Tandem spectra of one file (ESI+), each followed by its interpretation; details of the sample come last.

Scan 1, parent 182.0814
55.0546[294] C4H7+
83.0855[739] C6H11+
84.0446[139] C4H6NO+
93.0700[392] C7H9+
96.0438[117] C5H6NO+
100.1122[944]
102.9391[130]
116.9864[194]
119.0493[134] C8H7O+
136.0004[132]
136.0757[661] C8H10NO+
137.0601[299] C8H9O2+
149.8720[117]
153.1119[145]
154.0863[1000] C8H12NO2+
164.0708[256] C9H10NO2+
182.0812[459] C9H12NO3+ (precursor)
-> The ion is C9H12NO3+. (p = 1.00). Elutes at 13.8 min.
Structure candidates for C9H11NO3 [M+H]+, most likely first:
  16% Tyrosine, NC(Cc1ccc(O)cc1)C(=O)O
  5% CC12C(=O)N=C(O)C1C1CCC2O1
  79% something else

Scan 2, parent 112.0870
55.0546[50] C4H7+
68.0495[51] C4H6N+
70.0652[306] C4H8N+
78.0338[12]
83.0855[143]
85.0759[14] C4H9N2+
95.0604[258] C5H7N2+
96.0444[182]
112.0869[1000] C5H10N3+ (precursor)
-> C5H10N3+; most likely C5H9N3 as [M+H]+. No structure assigned. (p = 0.97). Elutes at 13.8 min.
Structure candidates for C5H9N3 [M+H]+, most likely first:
  23% 2,5-dihydropyrrole-1-carboximidamide, N=C(N)N1CC=CC1
  13% 5-imino-3,4-dihydro-2H-pyridin-6-amine, N=C1CCCN=C1N
  7% 6-methyl-4,5-dihydropyrimidin-2-amine, CC1=NC(N)=NCC1
  57% something else

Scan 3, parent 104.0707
56.0497[202] C3H6N+
57.0338[79] C3H5O+
58.0290[48] C2H4NO+
58.0654[1000] C3H8N+
60.0809[166] C3H10N+
62.9818[49]
68.0493[49] C4H6N+
69.0336[128] C4H5O+
74.0599[54] C3H8NO+
86.0600[574] C4H8NO+
87.0441[369] C4H7O2+
87.0632[181]
104.0707[319] C4H10NO2+ (precursor)
-> The ion is C4H10NO2+. (p = 1.00). Elutes at 13.9 min.

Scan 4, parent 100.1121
55.0546[493] C4H7+
83.0855[1000] C6H11+
100.1121[258] C6H14N+ (precursor)
-> The ion is C6H14N+. (p = 1.00). Elutes at 13.9 min.

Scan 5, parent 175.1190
60.0559[468]
70.0652[1000] C4H8N+
72.0808[35] C4H10N+
112.0869[54] C5H10N3+
116.0706[530] C5H10NO2+
130.0976[189] C5H12N3O+
158.0924[131] C6H12N3O2+
175.1191[253] C6H15N4O2+ (precursor)
-> Arginine, C6H14N4O2, [M+H]+, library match (level 2). SMILES N=C(N)NCCCC(N)C(=O)O Regioisomers cannot be ruled out by MS2. Elutes at 14.0 min.

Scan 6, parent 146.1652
58.0655[56] C3H8N+
72.0808[1000] C4H10N+
75.0918[73] C3H11N2+
84.0807[43]
112.1121[264]
129.1388[132] C7H17N2+
146.1653[66] C7H20N3+ (precursor)
-> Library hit: spermidine; C7H19N3; [M+H]+; NCCCCNCCCN. No standard was run, so an isomer is possible. (Organic nitrogen compounds > Organonitrogen compounds). Elutes at 14.0 min.

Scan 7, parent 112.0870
55.0546[51] C4H7+
68.0497[52] C4H6N+
70.0652[302] C4H8N+
78.0338[11]
83.0855[148]
85.0760[13] C4H9N2+
95.0604[265] C5H7N2+
96.0444[182]
112.0870[1000] C5H10N3+ (precursor)
-> C5H10N3+; most likely C5H9N3 as [M+H]+. No structure assigned. (p = 0.97). Elutes at 14.0 min.
Structure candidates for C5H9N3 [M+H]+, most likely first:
  23% 2,5-dihydropyrrole-1-carboximidamide, N=C(N)N1CC=CC1
  13% 5-imino-3,4-dihydro-2H-pyridin-6-amine, N=C1CCCN=C1N
  7% 6-methyl-4,5-dihydropyrimidin-2-amine, CC1=NC(N)=NCC1
  57% something else

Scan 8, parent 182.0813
51.0679[79]
55.0545[173] C4H7+
59.0494[166] C3H7O+
81.0447[137]
83.0855[777] C6H11+
93.0698[371] C7H9+
96.0446[153] C5H6NO+
100.1120[821]
119.0489[132] C8H7O+
122.0712[107]
136.0759[713] C8H10NO+
137.0600[288] C8H9O2+
138.0938[145]
145.1703[101]
154.0867[1000] C8H12NO2+
164.0712[115] C9H10NO2+
182.0814[468] C9H12NO3+ (precursor)
-> The ion is C9H12NO3+. (p = 1.00). Elutes at 14.0 min.
Structure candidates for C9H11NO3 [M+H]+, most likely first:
  16% Tyrosine, NC(Cc1ccc(O)cc1)C(=O)O
  5% CC12C(=O)N=C(O)C1C1CCC2O1
  79% something else

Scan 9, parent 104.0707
56.0498[225] C3H6N+
57.0337[125] C3H5O+
58.0655[1000] C3H8N+
60.0809[191] C3H10N+
62.0602[79] C2H8NO+
68.0497[107] C4H6N+
69.0336[112] C4H5O+
74.0600[74] C3H8NO+
86.0601[582] C4H8NO+
87.0440[456] C4H7O2+
87.0632[178]
104.0709[351] C4H10NO2+ (precursor)
-> C4H10NO2+; most likely C4H9NO2 as [M+H]+. No structure assigned. (p = 0.90). Elutes at 14.1 min.

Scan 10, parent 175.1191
60.0559[527]
70.0652[1000] C4H8N+
72.0808[46] C4H10N+
98.0600[32] C5H8NO+
112.0870[57] C5H10N3+
116.0707[557] C5H10NO2+
130.0975[254] C5H12N3O+
158.0925[138] C6H12N3O2+
175.1192[311] C6H15N4O2+ (precursor)
-> C6H14N4O2, seen as [M+H]+. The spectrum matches Arginine, N=C(N)NCCCC(N)C(=O)O (MSI level 2). Stereochemistry is not determined. Belongs to Carboxylic acids and derivatives. Elutes at 14.2 min.

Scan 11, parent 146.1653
58.0655[61] C3H8N+
72.0809[1000] C4H10N+
75.0917[55] C3H11N2+
84.0808[39]
112.1121[246]
129.1386[110] C7H17N2+
146.1651[79] C7H20N3+ (precursor)
-> [M+H]+, C7H19N3, NCCCNCCCCN, spermidine [level 2] Stereochemistry is not determined. Belongs to Organonitrogen compounds. Elutes at 14.2 min.

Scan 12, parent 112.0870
55.0546[62] C4H7+
68.0497[47] C4H6N+
70.0652[302] C4H8N+
78.0337[15]
83.0855[131]
85.0762[11]
95.0604[235] C5H7N2+
96.0443[179]
112.0869[1000] C5H10N3+ (precursor)
-> C5H10N3+; most likely C5H9N3 as [M+H]+. No structure assigned. (p = 0.97). Elutes at 14.2 min.
Structure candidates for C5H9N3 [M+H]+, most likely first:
  23% 2,5-dihydropyrrole-1-carboximidamide, N=C(N)N1CC=CC1
  13% 5-imino-3,4-dihydro-2H-pyridin-6-amine, N=C1CCCN=C1N
  7% 6-methyl-4,5-dihydropyrimidin-2-amine, CC1=NC(N)=NCC1
  57% something else

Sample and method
Species: Mus musculus
Acquired on: Q Exactive
Run details: method: Q Exactive; 13C6-glucose labelling; material: bone marrow-derived macrophages
Title: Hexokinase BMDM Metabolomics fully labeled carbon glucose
